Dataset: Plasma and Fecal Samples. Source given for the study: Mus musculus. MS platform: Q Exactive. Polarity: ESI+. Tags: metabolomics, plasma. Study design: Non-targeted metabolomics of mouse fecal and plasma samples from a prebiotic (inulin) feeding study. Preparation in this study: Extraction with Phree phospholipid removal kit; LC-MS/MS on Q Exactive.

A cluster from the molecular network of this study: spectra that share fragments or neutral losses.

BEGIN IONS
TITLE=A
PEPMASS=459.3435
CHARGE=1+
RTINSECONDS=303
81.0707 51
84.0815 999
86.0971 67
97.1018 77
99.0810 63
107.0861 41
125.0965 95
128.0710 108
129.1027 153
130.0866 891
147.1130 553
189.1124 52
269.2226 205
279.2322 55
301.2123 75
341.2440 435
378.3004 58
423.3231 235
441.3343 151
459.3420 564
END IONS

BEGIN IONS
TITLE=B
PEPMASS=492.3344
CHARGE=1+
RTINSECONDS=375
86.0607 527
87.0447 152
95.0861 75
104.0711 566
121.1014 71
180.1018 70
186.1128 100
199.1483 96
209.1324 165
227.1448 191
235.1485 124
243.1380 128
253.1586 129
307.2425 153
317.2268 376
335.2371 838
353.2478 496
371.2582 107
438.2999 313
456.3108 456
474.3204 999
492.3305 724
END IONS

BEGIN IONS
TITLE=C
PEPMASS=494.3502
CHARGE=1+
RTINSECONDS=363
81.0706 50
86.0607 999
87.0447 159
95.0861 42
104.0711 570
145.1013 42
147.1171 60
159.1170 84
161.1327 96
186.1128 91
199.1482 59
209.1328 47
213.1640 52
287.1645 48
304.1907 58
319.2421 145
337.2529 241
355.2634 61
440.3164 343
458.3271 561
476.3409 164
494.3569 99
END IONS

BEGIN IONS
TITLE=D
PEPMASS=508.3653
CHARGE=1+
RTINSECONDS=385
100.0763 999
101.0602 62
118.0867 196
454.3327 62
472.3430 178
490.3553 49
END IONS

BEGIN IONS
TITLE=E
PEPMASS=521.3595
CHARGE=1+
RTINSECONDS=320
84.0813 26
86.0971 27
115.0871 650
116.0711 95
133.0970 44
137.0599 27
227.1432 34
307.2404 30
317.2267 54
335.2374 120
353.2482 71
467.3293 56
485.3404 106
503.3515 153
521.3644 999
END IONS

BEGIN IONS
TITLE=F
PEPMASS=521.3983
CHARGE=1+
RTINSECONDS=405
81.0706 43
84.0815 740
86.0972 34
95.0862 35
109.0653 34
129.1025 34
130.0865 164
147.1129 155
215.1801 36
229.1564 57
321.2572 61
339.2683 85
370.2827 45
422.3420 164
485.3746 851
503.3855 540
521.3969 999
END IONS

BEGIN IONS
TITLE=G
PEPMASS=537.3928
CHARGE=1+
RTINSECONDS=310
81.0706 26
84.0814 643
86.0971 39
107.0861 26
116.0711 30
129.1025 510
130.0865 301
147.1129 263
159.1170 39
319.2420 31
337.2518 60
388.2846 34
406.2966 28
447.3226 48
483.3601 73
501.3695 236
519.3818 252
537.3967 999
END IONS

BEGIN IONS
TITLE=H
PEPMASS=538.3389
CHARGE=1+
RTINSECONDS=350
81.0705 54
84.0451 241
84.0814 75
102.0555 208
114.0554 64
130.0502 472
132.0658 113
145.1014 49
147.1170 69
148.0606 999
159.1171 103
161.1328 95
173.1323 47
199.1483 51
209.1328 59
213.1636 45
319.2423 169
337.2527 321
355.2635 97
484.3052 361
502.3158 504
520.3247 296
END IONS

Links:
G - F: 15.9945 (+O)
G - D: 29.0275 (+CH3N)
G - A: 78.0493 (+C6H6)
D - C: 14.0151 (+CH2)
H - C: 43.9887 (+CO2)
C - B: 2.0158 (+H2)
E - B: 29.0251 (+CH3N)

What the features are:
G: Assigned ions: 129.1025 C6H13N2O+, 84.0814 C5H10N+. Level 2: Lys-CA | C30H52N2O6 | [M+H]+ | CC(CCC(=O)NC(CCCCN)C(=O)O)C1CCC2C3C(O)CC4CC(O)CCC4(C)C3CC(O)C12C The isomer Lys-bMCA (CC(CCC(=O)NC(CCCCN)C(=O)O)C1CCC2C3C(O)C(O)C4CC(O)CCC4(C)C3CCC12C) fits about as well.
F: Main product ions: 503.3855 C30H51N2O4+, 485.3746 C30H49N2O3+, 84.0815 C5H10N+. C30H53N2O5+; most likely C30H52N2O5 as [M+H]+. No structure assigned. (p = 0.95)
D: C29H50NO6+; most likely C29H49NO6 as [M+H]+. No structure assigned.
A: C24H47N2O6+; most likely C24H46N2O6 as [M+H]+. No structure assigned.
C: C28H48NO6+; most likely C28H47NO6 as [M+H]+. No structure assigned. (p = 0.94)
H: C29H48NO8+; most likely C29H47NO8 as [M+H]+. No structure assigned.
B: Assigned ions: 474.3204 C28H44NO5+, 456.3108 C28H42NO4+, 253.1586 C18H21O+, 209.1324 C16H17+, 104.0711 C4H10NO2+, 86.0607 C4H8NO+. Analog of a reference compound (CC(CCC(=O)OCC(C)(C)N)C1CCC2C3C(=O)CC4CC(O)CCC4(C)C3CC(O)C12C); mass difference +13.9793, +O -H2. Ion C28H46NO6+, neutral C28H45NO6. Most simply CH2 oxidized to a carbonyl, position undetermined. Treat the relationship as a lead only.
E: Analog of Ornithine-UDCA (CC(CCC(=O)NC(CCCN)C(=O)O)C1CCC2C3C(O)CC4CC(O)CCC4(C)C3CCC12C); mass difference +13.9793, +O -H2. Ion C29H49N2O6+, neutral C29H48N2O6. Reads as CH2 oxidized to a carbonyl. The link is tentative.
